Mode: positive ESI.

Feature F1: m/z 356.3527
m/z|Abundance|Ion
58.0657|2|C3H8N+
69.0704|2|C5H9+
90.9765|2|
95.0130|1|
95.0856|2|C7H11+
97.0649|2|C6H9O+
109.1012|3|C8H13+
115.9641|3|
123.0804|1|C8H11O+
133.0650|3|
153.1274|2|C10H17O+
155.1432|2|C10H19O+
171.1381|2|C10H19O2+
186.0375|2|
186.2218|4|C12H28N+
209.1171|2|
210.1129|2|
214.0322|2|
216.1959|2|C12H26NO2+
237.1119|2|
311.1860|2|
356.3527|100|C22H46NO2+ precursor
Result: Ion formula C22H46NO2+; adduct and structure open. Confidence 0.98. Observed at 256 s.

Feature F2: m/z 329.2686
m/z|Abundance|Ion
57.0704|35|C4H9+
67.0547|43|C5H7+
69.0703|51|C5H9+
71.0859|29|C5H11+
79.0545|35|C6H7+
81.0702|100|C6H9+
83.0858|65|C6H11+
93.0701|37|C7H9+
95.0856|67|C7H11+
97.1013|46|C7H13+
98.9843|29|
107.0857|41|C8H11+
109.1014|60|C8H13+
121.1014|63|C9H13+
123.1170|37|C9H15+
135.1169|56|C10H15+
149.1327|37|C11H17+
219.2112|30|C16H27+
237.2214|36|C16H29O+ (C3H8O3 lost)
277.2164|35|C18H29O2+ (CH8O2 lost)
311.2574|34|
329.2693|44|C19H37O4+ precursor
Result: [M+H]+ of MG 16:1, C19H36O4. Confidence 0.95. Observed at 273 s.

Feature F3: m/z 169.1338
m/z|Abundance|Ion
55.0548|2|
57.0704|10|C4H9+
58.0657|86|C3H8N+
59.0690|2|
71.0495|2|
72.0448|3|
72.0812|100|C4H10N+ (C5H7NO lost)
73.0845|5|
81.0702|5|C6H9+ (C3H8N2O lost)
86.0602|3|
99.0806|8|C6H11O+ (C3H6N2 lost)
107.0857|3|
109.0650|11|C7H9O+ (C2H8N2 lost)
109.1014|2|
111.0442|2|
111.0806|4|C7H11O+ (C2H6N2 lost)
123.0806|4|C8H11O+ (CH6N2 lost)
125.0963|3|
142.1229|20|C8H16NO+ (HCN lost)
169.1337|3|C9H17N2O+ precursor
Result: Ion C9H17N2O+, likely [M+H]+ of C9H16N2O; structure open. Confidence 0.96. Observed at 47 s.

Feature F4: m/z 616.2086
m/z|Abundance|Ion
60.0449|10|C2H6NO+
85.0286|6|C4H5O2+
91.0391|3|
121.0286|37|C7H5O2+
145.0497|3|
150.0552|4|
151.0393|9|C8H7O3+
154.0501|3|
166.0501|5|C8H8NO3+
167.0341|31|C8H7O4+
172.0608|4|
178.0502|3|
179.0341|14|C9H7O4+
196.0606|6|C9H10NO4+
197.0446|23|C9H9O5+
214.0712|7|C9H12NO5+
215.0552|6|C9H11O6+
232.0818|7|C9H14NO6+
256.0819|9|C11H14NO6+
274.0924|100|C11H16NO7+
275.0959|12|
292.1029|22|C11H18NO8+
Result: Ion formula C23H38NO18+; adduct and structure open. Confidence 0.99. Observed at 20 s.

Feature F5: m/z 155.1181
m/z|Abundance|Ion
57.0704|10|C4H9+ (C4H6N2O lost)
58.0657|100|C3H8N+ (C5H7NO lost)
59.0690|3|
72.0811|62|C4H10N+ (C4H5NO lost)
73.0845|2|
86.0602|3|
98.9843|4|
113.9639|3|
128.1071|12|C7H14NO+ (HCN lost)
155.1181|2|C8H15N2O+ precursor
Result: Ion formula C8H15N2O+; adduct and structure open. Confidence 1.00. Observed at 46 s.

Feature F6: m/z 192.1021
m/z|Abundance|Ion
58.0656|1|C3H8N+
59.0497|2|C3H7O+
73.0651|3|C4H9O+
76.0396|8|C2H6NO2+
84.9599|1|
87.0442|1|C4H7O2+
91.0544|11|C7H7+
101.0599|3|C5H9O2+ (C6H5N lost)
133.0649|1|C9H9O+ (C2H5NO lost)
133.1013|1|C10H13+ (CHNO2 lost)
135.0443|1|C8H7O2+ (C3H7N lost)
146.0603|2|C9H8NO+ (C2H6O lost)
150.0916|2|C9H12NO+ (C2H2O lost)
151.1119|1|
192.1021|100|C11H14NO2+ precursor
Result: Ion formula C11H14NO2+; adduct and structure open. Confidence 0.98. Observed at 47 s.

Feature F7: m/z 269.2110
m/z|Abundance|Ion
57.0704|32|C4H9+
67.0546|32|C5H7+
69.0702|34|C5H9+
71.0494|21|C4H7O+
71.0859|35|C5H11+
81.0701|49|C6H9+
95.0855|76|C7H11+
99.0807|25|C6H11O+
107.0856|30|C8H11+
109.1013|55|C8H13+
113.0963|20|C7H13O+
119.0853|31|C9H11+
121.1013|61|C9H13+
123.1170|28|C9H15+
133.1010|22|C10H13+
135.1172|30|C10H15+
149.1331|27|C11H17+
225.1487|46|C13H21O3+ (C3H8 lost)
233.1903|43|C16H25O+ (2 H2O lost)
251.2012|100|C16H27O2+ (H2O lost)
252.2042|29|
269.2100|29|C16H29O3+ precursor
Result: Ion formula C16H29O3+; adduct and structure open. Confidence 0.99. Observed at 247 s.

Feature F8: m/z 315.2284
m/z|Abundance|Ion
57.0704|6|C4H9+
95.0857|5|C7H11+
97.0650|4|
105.0337|9|C7H5O+
109.1014|9|C8H13+
119.0857|6|C9H11+
121.1014|6|C9H13+
136.1124|34|C9H14N+
137.0963|14|C9H13O+
137.1156|3|
149.0600|57|C9H9O2+
150.0633|5|
155.1069|22|C9H15O2+
164.1073|21|C10H14NO+
182.1178|100|C10H16NO2+
183.1213|11|
200.1283|28|C10H18NO3+
201.1315|3|
211.1696|6|C13H23O2+
238.1803|5|C14H24NO2+ (C2H7NO2 lost)
256.1911|31|C14H26NO3+ (C2H5NO lost)
257.1947|6|
Result: Ion formula C16H31N2O4+; adduct and structure open. Confidence 1.00. Observed at 296 s.

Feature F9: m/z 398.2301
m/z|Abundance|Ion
57.0341|6|C3H5O+
57.0704|16|C4H9+
67.0547|5|C5H7+
69.0703|3|
71.0859|12|C5H11+
81.0701|7|C6H9+
83.0857|7|C6H11+
85.1014|6|C6H13+
89.0599|3|
95.0857|16|C7H11+
103.0755|3|
109.1014|11|C8H13+
115.9644|3|
119.0858|3|
123.1169|4|
150.8511|2|
183.1744|4|C12H23O+
201.1851|4|C12H25O2+
257.2114|100|C15H29O3+
258.2148|17|
267.1227|2|
270.7193|2|
Result: [M+H]+ of LPE 12:0, C17H36NO7P (rule-based lipid annotation). Observed at 241 s.

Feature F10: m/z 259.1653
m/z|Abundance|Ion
57.0704|8|C4H9+
58.0657|12|C3H8N+
95.0857|12|C7H11+
97.0649|12|C6H9O+
104.1072|67|C5H14NO+
109.1013|23|C8H13+
113.0600|19|C6H9O2+
121.1013|20|C9H13+
136.1122|48|C9H14N+
137.0966|24|C9H13O+
151.1119|8|C10H15O+
154.8309|9|
155.1068|39|C9H15O2+
164.1073|28|C10H14NO+ (C2H9NO3 lost)
177.8142|7|
181.1338|11|C10H17N2O+ (C2H6O3 lost)
182.1179|66|C10H16NO2+ (C2H7NO2 lost)
200.1283|100|C10H18NO3+ (C2H5NO lost)
219.8969|9|
223.1690|9|
237.9084|14|
255.1064|9|
Result: Ion formula C12H23N2O4+; adduct and structure open. Confidence 1.00. Observed at 196 s.

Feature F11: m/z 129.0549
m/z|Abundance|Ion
55.0548|4|C4H7+ (C2H2O3 lost)
55.9350|2|
57.0704|5|C4H9+ (C2O3 lost)
58.0657|23|
59.0497|100|C3H7O+ (C3H2O2 lost)
60.0530|4|
69.0703|4|
71.9297|2|
72.0812|2|
83.0858|4|
84.0447|2|
84.0810|2|
87.0042|4|
88.9528|5|
89.9400|4|
97.0078|3|
100.0245|3|
101.0599|98|C5H9O2+ (CO lost)
102.0633|5|
107.9505|5|
113.9638|3|
125.9612|3|
Result: Ion formula C6H9O3+; adduct and structure open. Confidence 1.00. Observed at 49 s.

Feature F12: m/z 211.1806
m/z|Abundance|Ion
57.0704|2|
72.0811|100|C4H10N+
73.0844|4|
85.1014|13|C6H13+
100.1122|14|C6H14N+
105.0336|6|C7H5O+
149.0599|10|
184.1697|9|C11H22NO+ (HCN lost)
211.1809|3|C12H23N2O+ precursor
Result: Ion formula C12H23N2O+; adduct and structure open. Confidence 0.99. Observed at 237 s.

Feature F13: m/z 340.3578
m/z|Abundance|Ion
55.0548|2|C4H7+
57.0340|1|
57.0704|2|C4H9+
58.0656|1|
69.0702|2|C5H9+
71.0495|2|C4H7O+
71.0859|3|C5H11+
81.0702|1|C6H9+
83.0857|3|C6H11+
85.0650|1|C5H9O+
85.1013|1|C6H13+
91.0543|1|
95.0857|2|C7H11+
97.1013|2|C7H13+
99.0806|3|C6H11O+
155.1432|26|C10H19O+
156.1467|3|
184.2062|1|
186.2218|11|C12H28N+
187.2246|1|
200.2011|3|C12H26NO+
340.3578|100|C22H46NO+ precursor
Result: Ion formula C22H46NO+; adduct and structure open. Confidence 0.99. Observed at 283 s.

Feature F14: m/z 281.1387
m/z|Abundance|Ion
57.0340|11|C3H5O+
61.0289|5|C2H5O2+
67.0546|7|C5H7+
69.0339|42|C4H5O+
69.0703|5|C5H9+
83.0494|11|C5H7O+
85.0286|10|C4H5O2+
91.0391|7|C3H7O3+
95.0856|5|C7H11+
107.0857|58|C8H11+
109.1013|6|C8H13+
111.0441|11|C6H7O2+
119.0857|6|C9H11+
129.0547|8|C6H9O3+
133.0650|85|C9H9O+
134.0683|7|
135.0806|100|C9H11O+
136.0841|10|
145.1013|13|C11H13+
147.0652|9|C6H11O4+
224.1283|9|
257.8770|6|
Result: Ion formula C15H21O5+; adduct and structure open. Confidence 0.99. Observed at 278 s.

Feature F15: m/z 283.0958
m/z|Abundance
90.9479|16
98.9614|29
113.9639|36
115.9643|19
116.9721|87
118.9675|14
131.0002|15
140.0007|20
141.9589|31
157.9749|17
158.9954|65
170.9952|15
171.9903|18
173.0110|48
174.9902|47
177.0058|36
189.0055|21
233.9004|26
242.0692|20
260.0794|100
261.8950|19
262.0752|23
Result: No confident match or formula. Observed at 252 s.

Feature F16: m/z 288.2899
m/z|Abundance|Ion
57.0704|15|C4H9+
70.0655|11|
73.0287|5|C3H5O2+
84.9599|5|
88.0759|65|
91.0541|5|
95.0857|7|C7H11+
99.0442|6|
106.0864|42|
109.1014|16|C8H13+
115.0389|4|
116.0707|6|
137.0962|12|
165.0912|5|
169.1226|29|
171.1020|4|
219.8983|7|
227.2010|30|
229.1438|5|
237.9083|19|
265.8891|4|
288.2901|100|C17H38NO2+ precursor
Result: Ion formula C17H38NO2+; adduct and structure open. Confidence 0.99. Observed at 254 s.

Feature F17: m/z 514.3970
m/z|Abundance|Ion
57.0704|16|C4H9+
71.0859|31|C5H11+
73.0652|7|C4H9O+
85.1014|16|C6H13+
87.0443|5|C4H7O2+
89.0598|100|C4H9O2+
90.0632|5|
117.0912|5|C6H13O2+
122.0238|2|
127.1482|3|
133.0861|38|C6H13O3+
134.0894|2|
171.1747|2|
177.1124|10|C8H17O4+
215.2005|4|
371.2280|3|
497.3683|3|
Result: Ion C25H56NO9+, likely [M+NH4]+ of C25H52O9; structure open. Class: Organooxygen compounds. Confidence 0.96. Observed at 291 s.
Possible structures for C25H52O9 [M+NH4]+ (probability): CCCCCCCCCOCCOCCOCCOCCOCCOCCOCCOCCO 0.46 | CC(C)CCCCCCOCCOCCOCCOCCOCCOCCOCCOCCO (in silico) 0.03 | other 0.51

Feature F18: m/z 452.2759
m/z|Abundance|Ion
57.0341|6|C3H5O+
57.0705|9|C4H9+
62.0606|7|C2H8NO+
69.0703|12|C5H9+
71.0859|8|C5H11+
81.0702|19|C6H9+
83.0857|19|C6H11+
89.0599|21|C4H9O2+
93.0700|9|C7H9+
95.0857|14|C7H11+
97.0653|6|C6H9O+
97.1013|7|C7H13+
109.1013|7|C8H13+
119.0856|8|C9H11+
121.1012|9|C9H13+
123.1171|6|C9H15+
133.0863|10|C6H13O3+
135.1164|7|C10H15+
239.1495|24|
311.2586|100|C19H35O3+
312.2624|27|
313.2750|29|C19H37O3+
Result: Lipid: LPE 16:1 (C21H42NO7P, [M+H]+). Observed at 270 s.

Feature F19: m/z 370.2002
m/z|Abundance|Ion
57.0340|4|
57.0704|6|C4H9+
67.0547|2|
71.0860|10|C5H11+
81.0702|10|C6H9+
83.0857|3|
85.1014|5|C6H13+
89.0598|2|
90.9765|4|
95.0857|9|C7H11+
97.0652|2|
99.0806|2|
103.0755|2|
123.0806|4|
135.0807|2|
137.1329|3|
155.1432|10|C10H19O+
173.1541|5|C10H21O2+
180.1024|2|
208.0974|8|
229.1802|100|C13H25O3+
230.1836|13|
Result: [M+H]+ of LPE 10:0, C15H32NO7P (rule-based lipid annotation). Observed at 215 s.

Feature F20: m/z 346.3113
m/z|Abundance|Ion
57.0704|5|C4H9+
67.0547|5|C5H7+
69.0703|7|C5H9+
71.0495|10|C4H7O+
71.0859|3|
81.0701|10|C6H9+
83.0858|5|C6H11+
91.0544|9|C7H7+
95.0857|15|C7H11+
97.1013|6|C7H13+
109.1014|7|C8H13+
121.1013|5|C9H13+
123.1168|4|C9H15+
135.1170|4|
136.1124|13|C9H14N+
149.0600|3|
211.2058|100|C14H27O+
212.2091|16|
219.2110|4|C16H27+
237.2217|4|
311.2579|3|
346.3110|29|C23H40NO+ precursor
Result: Ion C23H40NO+, likely [M]+ of C23H40NO; structure open. Confidence 0.93. Observed at 287 s.
Possible structures for C23H40NO [M]+ (probability): CCCCCCCCCCC(=O)CCC[N+](C)(C)Cc1ccccc1 (in silico) 0.17 | other 0.83

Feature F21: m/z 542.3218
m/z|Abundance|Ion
55.0548|3|
60.0813|3|
67.0547|8|C5H7+
69.0703|6|C5H9+
71.0734|3|
81.0702|10|C6H9+
83.0857|4|C6H11+
86.0966|48|C5H12N+
93.0700|3|
95.0857|9|C7H11+
104.1071|10|C5H14NO+
109.1014|4|
121.1013|2|
125.0000|5|
146.9820|97|C2H5NaO4P+
147.9852|2|
184.0736|100|
337.2743|16|C21H37O3+
338.2774|4|
359.2554|4|
483.2489|12|C23H41NaO7P+ (C3H9N lost)
542.3214|3|C26H50NNaO7P+ precursor
Result: Ion formula C26H50NNaO7P+; adduct and structure open. Class: Glycerophospholipids. Confidence 0.98. Observed at 289 s.

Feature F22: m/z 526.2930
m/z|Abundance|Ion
57.0340|9|C3H5O+
67.0546|37|C5H7+
69.0703|9|C5H9+
79.0545|37|C6H7+
81.0701|29|C6H9+
91.0544|40|C7H7+
93.0700|41|C7H9+
95.0857|18|C7H11+
104.1071|8|C5H14NO+
105.0701|23|C8H9+
107.0857|17|C8H11+
117.0700|15|C9H9+
119.0857|22|C9H11+
121.1014|12|C9H13+
129.0700|9|C10H9+
131.0858|18|C10H11+
133.1013|10|C10H13+
143.0858|7|C11H11+
145.1013|12|C11H13+
184.0735|11|C5H15NO4P+
385.2742|100|C25H37O3+
386.2774|29|
Result: Ion formula C27H45NO7P+; adduct and structure open. Class: Glycerophospholipids. Confidence 1.00. Observed at 291 s.

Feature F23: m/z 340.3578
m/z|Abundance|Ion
55.0548|1|C4H7+
55.9349|2|
57.0704|3|C4H9+
58.0656|1|C3H8N+
69.0702|2|C5H9+
71.0495|3|C4H7O+
71.0859|3|C5H11+
72.9374|1|
81.0701|3|C6H9+
83.0857|2|C6H11+
85.0650|3|C5H9O+
85.1013|1|C6H13+
90.9478|3|
95.0856|3|C7H11+
99.0805|3|C6H11O+
113.9764|1|
151.9769|1|
155.1432|33|C10H19O+
156.1468|3|
186.2217|11|C12H28N+
200.2009|2|C12H26NO+
340.3578|100|C22H46NO+ precursor
Result: Ion formula C22H46NO+; adduct and structure open. Confidence 0.99. Observed at 259 s.

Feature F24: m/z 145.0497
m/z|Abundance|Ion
55.0184|5|C3H3O+ (C3H6O3 lost)
57.0340|10|C3H5O+ (C3H4O3 lost)
60.0813|17|
61.0289|12|C2H5O2+ (C4H4O2 lost)
69.0339|25|C4H5O+ (C2H4O3 lost)
71.0495|5|C4H7O+ (C2H2O3 lost)
81.0337|11|C5H5O+ (CH2O2 + H2O lost)
84.9599|7|
85.0286|100|C4H5O2+ (C2H4O2 lost)
86.0319|5|
86.0602|5|
87.0442|35|C4H7O2+ (C2H2O2 lost)
97.0286|32|C5H5O2+ (CH4O2 lost)
99.0442|9|C5H7O2+ (CH2O2 lost)
100.0758|14|
100.1122|10|
109.0286|10|C6H5O2+ (2 H2O lost)
113.9639|5|
118.9675|4|
127.0391|7|C6H7O3+ (H2O lost)
128.9510|4|
145.0500|4|C6H9O4+ precursor
Result: Ion formula C6H9O4+; adduct and structure open. Confidence 1.00. Observed at 20 s.

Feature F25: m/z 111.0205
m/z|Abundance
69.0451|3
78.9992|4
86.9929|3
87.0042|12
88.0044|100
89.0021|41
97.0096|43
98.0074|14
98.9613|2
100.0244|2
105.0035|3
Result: No confident match or formula. Observed at 291 s.

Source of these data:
Organism or sample type: Mus musculus
Acquired on: Q Exactive
Study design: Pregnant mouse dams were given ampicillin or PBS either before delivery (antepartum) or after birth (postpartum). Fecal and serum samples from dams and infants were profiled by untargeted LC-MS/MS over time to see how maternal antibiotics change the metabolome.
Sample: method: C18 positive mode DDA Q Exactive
Study: Maternal Infant Mouse Antibiotics
Repository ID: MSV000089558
